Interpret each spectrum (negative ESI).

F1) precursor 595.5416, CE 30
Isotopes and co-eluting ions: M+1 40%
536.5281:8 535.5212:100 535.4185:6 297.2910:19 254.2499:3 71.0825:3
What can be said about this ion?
C36H71N2O4-; most likely C34H68N2O2 as [M+CH3COO]-. No structure assigned. (p = 0.97). Eluted at 902 s.
Structure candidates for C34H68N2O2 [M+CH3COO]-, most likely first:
- 50% N-[2-(hexadecanoylamino)ethyl]hexadecanamide, CCCCCCCCCCCCCCCC(=O)NCCNC(=O)CCCCCCCCCCCCCCC
- 5% N-[4-(tetradecanoylamino)butyl]hexadecanamide, CCCCCCCCCCCCCCCC(=O)NCCCCNC(=O)CCCCCCCCCCCCC
- 45% none of these
Peak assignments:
- 535.5212 C34H67N2O2-
- 297.2910 C18H37N2O-

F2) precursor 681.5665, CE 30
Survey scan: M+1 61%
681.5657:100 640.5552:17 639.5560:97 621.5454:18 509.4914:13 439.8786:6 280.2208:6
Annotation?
Composition C41H77O7-; not identified further. (p = 0.96). Eluted at 914 s.
Peak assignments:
- 681.5657 C41H77O7- (precursor)
- 639.5560 C39H75O6-
- 621.5454 C39H73O5-

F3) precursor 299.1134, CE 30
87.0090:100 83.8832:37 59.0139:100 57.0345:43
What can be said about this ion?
Composition C14H19O7-; not identified further. (p = 0.93). Eluted at 879 s.
Peak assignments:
- 87.0090 C3H3O3-
- 59.0139 C2H3O2-
- 57.0345 C3H5O-

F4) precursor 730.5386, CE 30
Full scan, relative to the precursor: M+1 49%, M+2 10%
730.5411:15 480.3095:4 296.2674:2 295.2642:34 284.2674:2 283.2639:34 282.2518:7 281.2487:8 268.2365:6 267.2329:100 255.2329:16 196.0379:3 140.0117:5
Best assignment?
Lipid: PE 35:1 (C40H78NO8P, [M-H]-). Eluted at 917 s.
Peak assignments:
- 730.5411 C40H77NO8P- (precursor)
- 480.3095 C23H47NO7P-
- 295.2642 C19H35O2-
- 283.2639 C18H35O2-
- 281.2487 C18H33O2-
- 267.2329 C17H31O2-
- 255.2329 C16H31O2-
- 140.0117 C2H7NO4P-

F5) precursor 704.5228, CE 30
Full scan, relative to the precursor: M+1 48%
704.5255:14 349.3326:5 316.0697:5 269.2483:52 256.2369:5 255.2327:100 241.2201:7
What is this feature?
Lipid PE 33:0 (C38H76NO8P, [M-H]-); chains and positions are not fixed. (p = 0.93). Eluted at 852 s.
Peak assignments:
- 704.5255 C38H75NO8P- (precursor)
- 269.2483 C17H33O2-
- 255.2327 C16H31O2-

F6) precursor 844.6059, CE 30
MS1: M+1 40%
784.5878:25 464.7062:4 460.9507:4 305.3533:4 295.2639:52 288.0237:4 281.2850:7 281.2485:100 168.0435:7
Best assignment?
Level 3: PC 18:1_19:1 | C45H86NO8P | [M+HCOO]-. Eluted at 885 s.
Peak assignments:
- 784.5878 C44H83NO8P-
- 295.2639 C19H35O2-
- 281.2850 C19H37O-
- 281.2485 C18H33O2-
- 168.0435 C4H11NO4P-

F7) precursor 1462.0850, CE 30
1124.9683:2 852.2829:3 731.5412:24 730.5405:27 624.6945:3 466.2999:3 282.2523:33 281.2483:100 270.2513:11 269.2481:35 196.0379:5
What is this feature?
Composition C80H155N2O16P2-; not identified further. Likely class: Glycerophospholipids. This ion alone may not settle the call. (p = 0.94). Eluted at 877 s.
Peak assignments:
- 281.2483 C18H33O2-
- 269.2481 C17H33O2-
- 196.0379 C5H11NO5P-

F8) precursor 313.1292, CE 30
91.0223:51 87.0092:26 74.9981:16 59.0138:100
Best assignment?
Composition C15H21O7-; not identified further. This ion alone may not settle the call. (p = 0.91). Eluted at 905 s.
Peak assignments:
- 87.0092 C3H3O3-
- 59.0138 C2H3O2-

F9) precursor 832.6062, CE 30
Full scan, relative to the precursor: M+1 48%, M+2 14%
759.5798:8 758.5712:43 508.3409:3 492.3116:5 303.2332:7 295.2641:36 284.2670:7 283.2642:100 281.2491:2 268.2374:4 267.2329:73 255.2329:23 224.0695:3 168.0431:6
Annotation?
phosphatidylcholine; PC 17:1_18:0; C43H84NO8P; [M+CH3COO]-. Double-bond positions are not determined. Eluted at 885 s.
Peak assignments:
- 758.5712 C42H81NO8P-
- 303.2332 C20H31O2-
- 295.2641 C19H35O2-
- 283.2642 C18H35O2-
- 267.2329 C17H31O2-
- 255.2329 C16H31O2-
- 168.0431 C4H11NO4P-

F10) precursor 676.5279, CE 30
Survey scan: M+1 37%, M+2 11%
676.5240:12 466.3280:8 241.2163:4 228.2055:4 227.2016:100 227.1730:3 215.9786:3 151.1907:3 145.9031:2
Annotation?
Lipid PE O-32:0 (C37H76NO7P, [M-H]-); chains and positions are not fixed. (p = 0.95). Eluted at 915 s.
Peak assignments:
- 676.5240 C37H75NO7P- (precursor)
- 241.2163 C15H29O2-
- 227.2016 C14H27O2-

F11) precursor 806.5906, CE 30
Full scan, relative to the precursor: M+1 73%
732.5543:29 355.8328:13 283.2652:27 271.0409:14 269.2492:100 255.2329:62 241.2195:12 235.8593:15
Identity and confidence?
Head-group and chain ions give phosphatidylcholine: PC 16:0_17:0, C41H82NO8P, [M+CH3COO]-. Eluted at 861 s.
Peak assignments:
- 732.5543 C40H79NO8P-
- 283.2652 C18H35O2-
- 269.2492 C17H33O2-
- 255.2329 C16H31O2-

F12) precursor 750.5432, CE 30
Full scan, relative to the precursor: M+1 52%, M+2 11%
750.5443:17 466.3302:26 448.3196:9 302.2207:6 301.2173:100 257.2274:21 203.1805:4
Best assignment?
C43H77NO7P-; most likely C43H78NO7P as [M-H]-. No structure assigned. Likely class: Glycerophospholipids. (p = 1.00). Eluted at 859 s.
Peak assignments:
- 750.5443 C43H77NO7P- (precursor)
- 466.3302 C23H49NO6P-
- 448.3196 C23H47NO5P-
- 301.2173 C20H29O2-
- 257.2274 C19H29-

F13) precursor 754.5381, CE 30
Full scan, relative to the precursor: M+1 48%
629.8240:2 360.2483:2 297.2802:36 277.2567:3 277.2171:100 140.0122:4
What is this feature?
Fragments are those of a phosphatidylethanolamine. Mass fits PE 18:3_19:0, C42H78NO8P, as [M-H]-. Eluted at 871 s.
Peak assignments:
- 297.2802 C19H37O2-
- 277.2171 C18H29O2-
- 140.0122 C2H7NO4P-

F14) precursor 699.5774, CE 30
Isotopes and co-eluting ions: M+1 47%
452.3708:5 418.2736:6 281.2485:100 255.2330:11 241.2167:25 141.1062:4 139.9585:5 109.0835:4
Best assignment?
Formula only (level 4): ion C41H79O8-; adduct uncertain. Eluted at 895 s.
Peak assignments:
- 281.2485 C18H33O2-
- 255.2330 C16H31O2-
- 241.2167 C15H29O2-

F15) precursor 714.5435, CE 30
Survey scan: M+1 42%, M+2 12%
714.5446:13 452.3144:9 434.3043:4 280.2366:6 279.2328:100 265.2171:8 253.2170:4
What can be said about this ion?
Composition C40H77NO7P-; not identified further. Likely class: Glycerophospholipids. (p = 1.00). Eluted at 894 s.
Peak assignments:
- 714.5446 C40H77NO7P- (precursor)
- 452.3144 C22H47NO6P-
- 279.2328 C18H31O2-
- 265.2171 C17H29O2-
- 253.2170 C16H29O2-

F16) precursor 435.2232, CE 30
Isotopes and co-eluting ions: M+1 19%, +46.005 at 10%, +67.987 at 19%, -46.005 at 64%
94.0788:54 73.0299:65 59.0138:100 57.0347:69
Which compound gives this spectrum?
Composition C20H35O10-; not identified further. (p = 0.90). Eluted at 860 s.
Peak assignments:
- 73.0299 C3H5O2-
- 59.0138 C2H3O2-
- 57.0347 C3H5O-

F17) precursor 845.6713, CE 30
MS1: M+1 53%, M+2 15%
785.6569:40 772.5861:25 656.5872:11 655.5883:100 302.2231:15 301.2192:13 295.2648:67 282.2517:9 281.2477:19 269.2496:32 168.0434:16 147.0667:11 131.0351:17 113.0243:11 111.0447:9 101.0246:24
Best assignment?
[M+HCOO]- of SM 41:1;O2, C46H93N2O6P (rule-based lipid annotation). Eluted at 896 s.
Peak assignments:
- 772.5861 C43H83NO8P-
- 295.2648 C19H35O2-
- 281.2477 C18H33O2-
- 168.0434 C4H11NO4P-
- 147.0667 C6H11O4-
- 131.0351 C5H7O4-
- 113.0243 C5H5O3-
- 111.0447 C6H7O2-
- 101.0246 C4H5O3-

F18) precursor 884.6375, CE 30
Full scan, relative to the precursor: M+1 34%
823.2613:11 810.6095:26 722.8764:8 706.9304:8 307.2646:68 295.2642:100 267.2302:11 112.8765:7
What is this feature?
C49H91NO10P-; most likely C47H88NO8P as [M+CH3COO]-. No structure assigned. Likely class: Glycerophospholipids. (p = 0.95). Eluted at 880 s.
Peak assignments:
- 307.2646 C20H35O2-
- 295.2642 C19H35O2-

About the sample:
Mass spectrometer: Thermo Orbitrap ID-X Tribrid
Run type: pooled QC
Method: negative mode lipidomics, C18
Sample: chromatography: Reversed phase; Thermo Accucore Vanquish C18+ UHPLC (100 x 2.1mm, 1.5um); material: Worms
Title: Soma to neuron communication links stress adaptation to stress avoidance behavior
